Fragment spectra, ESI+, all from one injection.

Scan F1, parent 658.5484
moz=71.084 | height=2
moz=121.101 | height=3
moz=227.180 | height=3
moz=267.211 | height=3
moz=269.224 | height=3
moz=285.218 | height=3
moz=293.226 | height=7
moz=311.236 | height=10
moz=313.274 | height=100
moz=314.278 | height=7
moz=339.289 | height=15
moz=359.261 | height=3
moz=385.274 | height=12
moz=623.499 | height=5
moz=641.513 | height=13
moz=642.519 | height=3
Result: Peaks explained: 641.513 C41H69O5+, 339.289 C21H39O3+, 313.274 C19H37O3+. [M+NH4]+ of DG 16:0_22:6, C41H68O5 (rule-based lipid annotation). RT = 398 s

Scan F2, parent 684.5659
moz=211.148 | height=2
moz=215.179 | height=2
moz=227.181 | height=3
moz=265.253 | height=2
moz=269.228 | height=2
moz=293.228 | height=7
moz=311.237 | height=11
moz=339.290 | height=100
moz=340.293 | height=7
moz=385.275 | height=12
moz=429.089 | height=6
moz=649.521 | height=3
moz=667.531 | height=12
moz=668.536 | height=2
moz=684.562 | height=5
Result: Peaks explained: 385.275 C25H37O3+, 339.290 C21H39O3+. Ion C43H74NO5+, likely [M+NH4]+ of C43H70O5; structure open. RT = 402 s

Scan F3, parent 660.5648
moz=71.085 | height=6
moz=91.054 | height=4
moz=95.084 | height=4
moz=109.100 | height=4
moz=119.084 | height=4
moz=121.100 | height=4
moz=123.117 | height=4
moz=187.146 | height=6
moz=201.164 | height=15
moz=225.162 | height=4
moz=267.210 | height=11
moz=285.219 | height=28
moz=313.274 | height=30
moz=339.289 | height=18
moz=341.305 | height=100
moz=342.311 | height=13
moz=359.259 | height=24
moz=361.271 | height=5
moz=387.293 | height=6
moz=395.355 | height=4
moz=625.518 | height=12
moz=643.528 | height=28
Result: Peaks explained: 341.305 C21H41O3+, 313.274 C19H37O3+. diacylglycerol; DG 18:0_20:5; C41H70O5; [M+NH4]+. RT = 409 s

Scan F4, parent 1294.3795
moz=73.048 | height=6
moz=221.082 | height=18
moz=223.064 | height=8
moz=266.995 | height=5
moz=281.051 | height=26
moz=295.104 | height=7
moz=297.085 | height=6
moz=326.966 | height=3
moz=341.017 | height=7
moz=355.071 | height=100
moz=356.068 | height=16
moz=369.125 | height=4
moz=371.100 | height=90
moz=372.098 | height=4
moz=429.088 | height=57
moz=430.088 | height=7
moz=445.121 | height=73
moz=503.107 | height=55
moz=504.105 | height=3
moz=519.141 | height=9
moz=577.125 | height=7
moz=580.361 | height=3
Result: Not annotated. RT = 410 s

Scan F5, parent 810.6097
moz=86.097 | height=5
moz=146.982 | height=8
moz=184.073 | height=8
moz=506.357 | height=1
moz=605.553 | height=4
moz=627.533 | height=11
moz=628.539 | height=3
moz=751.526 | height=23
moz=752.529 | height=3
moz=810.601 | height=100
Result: Composition C44H86NNaO8P+; not identified further. Class: Glycerophospholipids. RT = 411 s

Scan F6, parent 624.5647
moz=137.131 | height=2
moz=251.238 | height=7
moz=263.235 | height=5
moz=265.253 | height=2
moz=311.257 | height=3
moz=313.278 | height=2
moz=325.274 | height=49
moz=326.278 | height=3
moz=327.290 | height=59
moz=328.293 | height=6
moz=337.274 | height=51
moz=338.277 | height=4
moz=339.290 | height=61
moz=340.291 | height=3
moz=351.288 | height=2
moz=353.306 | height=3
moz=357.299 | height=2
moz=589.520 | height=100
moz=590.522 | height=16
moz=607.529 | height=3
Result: Fragment formulas: 589.520 C38H69O4+, 339.290 C21H39O3+, 337.274 C21H37O3+, 327.290 C20H39O3+. DG 35:2, C38H70O5, [M+NH4]+; diacylglycerol by its class-specific fragments. Only the total of carbons and double bonds is known. RT = 414 s

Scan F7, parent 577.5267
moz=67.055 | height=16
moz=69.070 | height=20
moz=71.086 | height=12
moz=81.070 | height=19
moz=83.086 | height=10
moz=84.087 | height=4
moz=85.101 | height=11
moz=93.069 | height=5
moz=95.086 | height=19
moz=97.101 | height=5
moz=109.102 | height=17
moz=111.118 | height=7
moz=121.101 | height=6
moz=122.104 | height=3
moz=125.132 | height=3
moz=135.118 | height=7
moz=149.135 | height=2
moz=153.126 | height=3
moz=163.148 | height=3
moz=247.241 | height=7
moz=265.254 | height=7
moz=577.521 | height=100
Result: Peaks explained: 95.086 C7H11+, 69.070 C5H9+. Ion C37H69O4+, likely [M+H-H2O]+ of C37H70O5; structure open. Class: Glycerolipids. RT = 415 s

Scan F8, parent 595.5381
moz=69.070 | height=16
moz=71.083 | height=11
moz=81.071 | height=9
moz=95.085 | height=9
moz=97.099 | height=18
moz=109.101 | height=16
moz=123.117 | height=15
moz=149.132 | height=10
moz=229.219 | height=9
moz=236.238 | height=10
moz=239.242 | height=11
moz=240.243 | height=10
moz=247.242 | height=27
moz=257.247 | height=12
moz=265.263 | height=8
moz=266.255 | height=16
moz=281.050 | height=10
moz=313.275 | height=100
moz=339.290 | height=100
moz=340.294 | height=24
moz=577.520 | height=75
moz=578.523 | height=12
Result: Fragments: 577.520 C37H69O4+, 339.290 C21H39O3+, 313.275 C19H37O3+, 247.242 C18H31+. Best ion formula, uncertain: C37H71O5+. RT = 419 s

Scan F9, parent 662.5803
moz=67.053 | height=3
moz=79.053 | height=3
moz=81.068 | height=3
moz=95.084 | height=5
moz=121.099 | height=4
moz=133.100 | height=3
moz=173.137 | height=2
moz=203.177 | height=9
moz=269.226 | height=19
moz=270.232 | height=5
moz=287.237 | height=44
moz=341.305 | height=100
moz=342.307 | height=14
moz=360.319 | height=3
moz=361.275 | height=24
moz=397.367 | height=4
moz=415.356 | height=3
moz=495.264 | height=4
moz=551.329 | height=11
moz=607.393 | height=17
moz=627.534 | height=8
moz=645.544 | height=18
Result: Peaks explained: 361.275 C23H37O3+, 341.305 C21H41O3+, 287.237 C20H31O+. [M+NH4]+ of DG 18:0_20:4, C41H72O5 (rule-based lipid annotation). RT = 421 s

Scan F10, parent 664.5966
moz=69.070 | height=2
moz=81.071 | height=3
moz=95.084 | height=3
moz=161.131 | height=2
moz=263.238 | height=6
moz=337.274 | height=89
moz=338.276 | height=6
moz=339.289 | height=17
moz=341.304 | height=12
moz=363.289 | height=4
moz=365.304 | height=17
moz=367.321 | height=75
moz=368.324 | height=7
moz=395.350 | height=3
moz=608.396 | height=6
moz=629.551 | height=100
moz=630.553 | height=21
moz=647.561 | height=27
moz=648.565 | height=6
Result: Peaks explained: 647.561 C41H75O5+, 629.551 C41H73O4+, 367.321 C23H43O3+, 337.274 C21H37O3+. DG 18:2_20:1, C41H74O5, [M+NH4]+; diacylglycerol by its class-specific fragments. RT = 422 s

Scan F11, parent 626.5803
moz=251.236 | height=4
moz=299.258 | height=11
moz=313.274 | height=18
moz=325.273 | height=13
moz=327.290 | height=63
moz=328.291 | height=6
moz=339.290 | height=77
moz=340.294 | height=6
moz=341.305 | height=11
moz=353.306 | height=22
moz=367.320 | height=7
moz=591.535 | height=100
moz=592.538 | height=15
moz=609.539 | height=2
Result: DG 17:0_18:1, C38H72O5, [M+NH4]+; diacylglycerol by its class-specific fragments. RT = 425 s

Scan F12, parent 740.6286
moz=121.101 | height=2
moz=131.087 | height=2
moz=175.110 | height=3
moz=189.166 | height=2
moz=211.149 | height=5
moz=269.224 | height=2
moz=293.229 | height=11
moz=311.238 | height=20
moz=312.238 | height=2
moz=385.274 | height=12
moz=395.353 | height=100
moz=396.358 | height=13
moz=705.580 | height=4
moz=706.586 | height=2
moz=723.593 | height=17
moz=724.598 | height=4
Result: Main product ions: 395.353 C25H47O3+, 311.238 C22H31O+. diacylglycerol; DG 22:1_22:6; C47H78O5; [M+NH4]+. RT = 426 s

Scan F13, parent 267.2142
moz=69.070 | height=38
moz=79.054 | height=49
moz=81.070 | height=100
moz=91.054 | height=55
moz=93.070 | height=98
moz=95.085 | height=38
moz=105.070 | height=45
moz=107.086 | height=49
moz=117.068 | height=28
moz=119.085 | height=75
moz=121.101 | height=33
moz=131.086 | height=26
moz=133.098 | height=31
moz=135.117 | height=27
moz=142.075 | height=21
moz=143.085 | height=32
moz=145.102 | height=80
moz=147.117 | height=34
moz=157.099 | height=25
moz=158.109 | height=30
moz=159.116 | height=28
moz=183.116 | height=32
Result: Main product ions: 145.102 C11H13+, 119.085 C9H11+, 93.070 C7H9+, 91.054 C7H7+, 81.070 C6H9+, 79.054 C6H7+. Composition C20H27+; not identified further. RT = 434 s

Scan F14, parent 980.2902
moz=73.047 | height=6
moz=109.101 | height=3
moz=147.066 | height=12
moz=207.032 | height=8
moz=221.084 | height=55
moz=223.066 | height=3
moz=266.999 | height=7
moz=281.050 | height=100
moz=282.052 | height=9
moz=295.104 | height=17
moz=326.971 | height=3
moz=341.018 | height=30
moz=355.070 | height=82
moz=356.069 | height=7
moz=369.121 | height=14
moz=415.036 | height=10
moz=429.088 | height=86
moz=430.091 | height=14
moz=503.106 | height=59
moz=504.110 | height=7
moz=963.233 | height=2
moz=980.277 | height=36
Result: Not annotated. RT = 435 s

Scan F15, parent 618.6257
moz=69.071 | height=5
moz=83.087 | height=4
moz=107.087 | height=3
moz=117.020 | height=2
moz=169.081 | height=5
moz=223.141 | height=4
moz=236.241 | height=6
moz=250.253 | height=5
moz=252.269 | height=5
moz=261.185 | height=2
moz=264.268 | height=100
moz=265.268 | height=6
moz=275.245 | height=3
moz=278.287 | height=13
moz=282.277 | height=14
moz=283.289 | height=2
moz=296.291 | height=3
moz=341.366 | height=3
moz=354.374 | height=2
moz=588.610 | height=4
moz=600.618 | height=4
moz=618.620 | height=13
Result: Main product ions: 282.277 C18H36NO+, 264.268 C18H34N+, 250.253 C17H32N+. Cer 18:1;O2/23:0, C41H81NO3, [M+H-H2O]+; ceramide by its class-specific fragments. Double-bond positions are not determined. RT = 437 s

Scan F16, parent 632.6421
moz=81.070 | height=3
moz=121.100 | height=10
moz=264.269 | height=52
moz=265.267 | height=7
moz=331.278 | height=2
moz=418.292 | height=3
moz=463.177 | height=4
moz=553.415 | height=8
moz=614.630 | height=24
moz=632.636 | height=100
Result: Cer 18:1;O2/24:0, C42H83NO3, [M+H-H2O]+; ceramide by its class-specific fragments. RT = 445 s

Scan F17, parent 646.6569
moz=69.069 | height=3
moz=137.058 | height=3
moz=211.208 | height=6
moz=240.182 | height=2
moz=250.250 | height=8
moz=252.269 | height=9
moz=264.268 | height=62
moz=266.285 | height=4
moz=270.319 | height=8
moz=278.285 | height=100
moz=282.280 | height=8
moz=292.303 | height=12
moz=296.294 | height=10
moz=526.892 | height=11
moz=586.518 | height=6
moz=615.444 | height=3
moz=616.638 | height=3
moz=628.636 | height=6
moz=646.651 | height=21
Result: Fragment formulas: 278.285 C19H36N+, 264.268 C18H34N+. Fragments are those of a ceramide. Mass fits Cer 43:1;O2, C43H85NO3, as [M+H-H2O]+. Sum composition; the individual chains are not resolved. RT = 447 s

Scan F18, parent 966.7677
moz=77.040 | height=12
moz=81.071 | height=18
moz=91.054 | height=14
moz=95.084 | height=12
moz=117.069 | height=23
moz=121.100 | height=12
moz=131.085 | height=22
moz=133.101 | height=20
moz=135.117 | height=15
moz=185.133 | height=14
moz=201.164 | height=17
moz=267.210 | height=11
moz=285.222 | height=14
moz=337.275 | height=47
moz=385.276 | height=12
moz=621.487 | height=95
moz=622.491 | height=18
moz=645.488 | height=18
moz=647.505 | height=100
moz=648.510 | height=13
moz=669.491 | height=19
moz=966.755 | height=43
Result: Main product ions: 647.505 C43H67O4+, 621.487 C41H65O4+, 337.275 C21H37O3+. Level 3: TG 60:13 | C63H96O6 | [M+NH4]+. RT = 449 s

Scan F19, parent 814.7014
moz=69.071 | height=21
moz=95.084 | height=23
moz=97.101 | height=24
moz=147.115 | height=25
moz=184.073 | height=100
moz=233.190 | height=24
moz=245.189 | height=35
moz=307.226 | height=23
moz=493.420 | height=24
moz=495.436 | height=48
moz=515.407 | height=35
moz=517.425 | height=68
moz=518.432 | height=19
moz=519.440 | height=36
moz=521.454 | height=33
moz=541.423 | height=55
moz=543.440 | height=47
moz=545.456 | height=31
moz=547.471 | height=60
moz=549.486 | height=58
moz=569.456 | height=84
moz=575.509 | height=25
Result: Fragment formulas: 569.456 C37H61O4+, 517.425 C33H57O4+. Formula only (level 4): ion C51H92NO6+; adduct uncertain. RT = 450 s

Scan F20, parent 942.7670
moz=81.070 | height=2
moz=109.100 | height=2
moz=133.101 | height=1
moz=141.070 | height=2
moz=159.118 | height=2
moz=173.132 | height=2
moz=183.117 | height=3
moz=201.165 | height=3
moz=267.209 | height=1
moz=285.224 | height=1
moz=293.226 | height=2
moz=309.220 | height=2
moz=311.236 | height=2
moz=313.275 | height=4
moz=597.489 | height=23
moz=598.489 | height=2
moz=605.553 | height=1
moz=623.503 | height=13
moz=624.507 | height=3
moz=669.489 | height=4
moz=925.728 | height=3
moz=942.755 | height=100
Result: triacylglycerol; TG 58:11; C61H96O6; [M+NH4]+. Only the total of carbons and double bonds is known. RT = 457 s

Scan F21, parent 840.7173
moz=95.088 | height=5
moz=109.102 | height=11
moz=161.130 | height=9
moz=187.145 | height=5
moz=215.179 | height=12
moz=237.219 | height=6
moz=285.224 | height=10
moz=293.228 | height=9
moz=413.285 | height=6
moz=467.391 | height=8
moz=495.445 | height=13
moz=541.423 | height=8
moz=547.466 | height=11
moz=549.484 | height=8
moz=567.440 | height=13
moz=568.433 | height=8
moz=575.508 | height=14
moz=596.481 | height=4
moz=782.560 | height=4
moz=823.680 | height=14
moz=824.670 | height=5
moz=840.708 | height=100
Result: Fragments: 823.680 C53H91O6+, 568.433 C36H58NO4+, 567.440 C37H59O4+, 549.484 C35H65O4+, 541.423 C35H57O4+, 215.179 C16H23+. Composition C53H94NO6+; not identified further. Class: Glycerolipids. RT = 457 s

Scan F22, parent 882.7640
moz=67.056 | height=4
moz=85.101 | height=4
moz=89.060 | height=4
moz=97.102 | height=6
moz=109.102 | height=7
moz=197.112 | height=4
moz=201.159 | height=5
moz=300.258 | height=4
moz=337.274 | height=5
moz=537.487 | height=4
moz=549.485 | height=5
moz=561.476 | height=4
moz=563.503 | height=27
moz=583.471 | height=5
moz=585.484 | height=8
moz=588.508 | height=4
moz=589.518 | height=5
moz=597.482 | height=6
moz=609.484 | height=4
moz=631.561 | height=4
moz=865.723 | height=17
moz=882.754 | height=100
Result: Fragments: 865.723 C56H97O6+, 585.484 C38H65O4+, 563.503 C36H67O4+. [M+NH4]+ of TG 53:6, C56H96O6 (rule-based lipid annotation). RT = 463 s

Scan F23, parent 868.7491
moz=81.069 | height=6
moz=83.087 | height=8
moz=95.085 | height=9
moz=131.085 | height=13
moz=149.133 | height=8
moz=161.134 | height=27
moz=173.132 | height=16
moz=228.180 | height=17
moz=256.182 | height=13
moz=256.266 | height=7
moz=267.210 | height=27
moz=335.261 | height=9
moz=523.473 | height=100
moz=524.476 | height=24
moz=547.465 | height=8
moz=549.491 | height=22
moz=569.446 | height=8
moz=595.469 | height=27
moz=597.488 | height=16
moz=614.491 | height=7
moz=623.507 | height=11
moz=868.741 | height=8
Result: Fragments: 595.469 C39H63O4+, 523.473 C33H63O4+. Composition C55H98NO6+; not identified further. Class: Glycerolipids. RT = 466 s

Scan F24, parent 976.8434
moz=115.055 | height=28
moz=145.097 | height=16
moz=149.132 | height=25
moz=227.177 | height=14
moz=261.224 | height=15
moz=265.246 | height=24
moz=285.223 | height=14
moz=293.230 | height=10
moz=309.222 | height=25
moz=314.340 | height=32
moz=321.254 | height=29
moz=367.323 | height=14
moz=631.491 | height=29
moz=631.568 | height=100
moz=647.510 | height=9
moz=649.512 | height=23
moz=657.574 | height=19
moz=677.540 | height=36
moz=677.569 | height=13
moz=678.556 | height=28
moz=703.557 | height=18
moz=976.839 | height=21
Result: Main product ions: 677.569 C42H77O6+, 631.491 C39H67O6+, 314.340 C20H44NO+, 309.222 C22H29O+, 149.132 C11H17+, 115.055 C9H7+. Composition C63H110NO6+; not identified further. Class: Glycerolipids. RT = 479 s

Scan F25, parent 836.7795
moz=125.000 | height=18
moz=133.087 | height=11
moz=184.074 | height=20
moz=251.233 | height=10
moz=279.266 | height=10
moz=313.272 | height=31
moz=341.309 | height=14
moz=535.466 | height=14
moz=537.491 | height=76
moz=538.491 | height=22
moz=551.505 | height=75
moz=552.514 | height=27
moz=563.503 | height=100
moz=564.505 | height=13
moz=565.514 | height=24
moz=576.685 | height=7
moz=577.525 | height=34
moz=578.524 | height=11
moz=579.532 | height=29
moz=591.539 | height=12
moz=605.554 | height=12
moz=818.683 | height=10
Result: [M+NH4]+ of TG 49:1, C52H98O6 (rule-based lipid annotation). Sum composition; the individual chains are not resolved. RT = 480 s

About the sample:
MS platform: 6560 Q-TOF LC/MS
Preparation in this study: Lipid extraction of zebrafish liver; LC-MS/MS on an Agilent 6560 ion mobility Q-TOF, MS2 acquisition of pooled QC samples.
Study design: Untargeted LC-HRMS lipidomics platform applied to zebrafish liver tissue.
Run type: pooled QC
Dataset: Lipidomics of zebrafish liver tissues
